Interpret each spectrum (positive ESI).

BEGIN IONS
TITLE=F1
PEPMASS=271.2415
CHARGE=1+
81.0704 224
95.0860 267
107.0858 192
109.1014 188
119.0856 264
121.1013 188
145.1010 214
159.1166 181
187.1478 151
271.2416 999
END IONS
Ion formula C20H31+; adduct and structure open. (p = 1.00). Energy setting: 27.5.
Annotated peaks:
- 81.0704 = C6H9+
- 95.0860 = C7H11+
- 107.0858 = C8H11+
- 109.1014 = C8H13+
- 119.0856 = C9H11+
- 121.1013 = C9H13+
- 145.1010 = C11H13+
- 159.1166 = C12H15+
- 187.1478 = C14H19+ (C6H12 lost)
- 271.2416 = C20H31+ (precursor)

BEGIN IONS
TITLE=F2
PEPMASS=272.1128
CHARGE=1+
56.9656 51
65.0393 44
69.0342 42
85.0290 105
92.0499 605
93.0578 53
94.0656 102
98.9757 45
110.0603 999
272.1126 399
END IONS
C12H18NO6+; most likely C12H17NO6 as [M+H]+. No structure assigned. (p = 0.96). Energy setting: 27.5.
Annotated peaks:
- 65.0393 = C5H5+
- 69.0342 = C4H5O+
- 85.0290 = C4H5O2+
- 92.0499 = C6H6N+
- 94.0656 = C6H8N+
- 110.0603 = C6H8NO+
- 272.1126 = C12H18NO6+ (precursor)

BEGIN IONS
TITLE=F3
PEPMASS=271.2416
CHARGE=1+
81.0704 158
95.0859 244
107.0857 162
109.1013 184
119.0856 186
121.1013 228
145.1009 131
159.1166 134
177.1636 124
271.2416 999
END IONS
Ion formula C20H31+; adduct and structure open. (p = 1.00). Energy setting: 27.5.
Annotated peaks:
- 81.0704 = C6H9+
- 95.0859 = C7H11+
- 107.0857 = C8H11+
- 109.1013 = C8H13+
- 119.0856 = C9H11+
- 121.1013 = C9H13+
- 145.1009 = C11H13+
- 159.1166 = C12H15+
- 177.1636 = C13H21+ (C7H10 lost)
- 271.2416 = C20H31+ (precursor)

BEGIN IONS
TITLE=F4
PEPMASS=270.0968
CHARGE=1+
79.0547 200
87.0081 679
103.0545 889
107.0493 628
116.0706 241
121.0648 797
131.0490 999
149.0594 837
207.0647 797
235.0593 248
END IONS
Ion formula C12H16NO6+; adduct and structure open. (p = 1.00). Energy setting: 27.5.
Annotated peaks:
- 79.0547 = C6H7+
- 87.0081 = C3H3O3+
- 103.0545 = C8H7+
- 107.0493 = C7H7O+
- 121.0648 = C8H9O+
- 131.0490 = C9H7O+
- 149.0594 = C9H9O2+
- 207.0647 = C11H11O4+ (CH5NO2 lost)

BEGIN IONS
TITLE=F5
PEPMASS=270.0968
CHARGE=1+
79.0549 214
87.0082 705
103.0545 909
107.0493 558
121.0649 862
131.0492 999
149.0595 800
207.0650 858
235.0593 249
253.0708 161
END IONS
Ion formula C12H16NO6+; adduct and structure open. (p = 1.00). Energy setting: 27.5.
Annotated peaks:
- 79.0549 = C6H7+
- 87.0082 = C3H3O3+
- 103.0545 = C8H7+
- 107.0493 = C7H7O+
- 121.0649 = C8H9O+
- 131.0492 = C9H7O+
- 149.0595 = C9H9O2+
- 207.0650 = C11H11O4+ (CH5NO2 lost)
- 253.0708 = C12H13O6+ (NH3 lost)

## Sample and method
Species named by the depositors: Ziziphus jujuba
Acquired on: Q Exactive
Title: Reference metabolome of Ziziphus jujuba, several tissues, redundant spectra removed
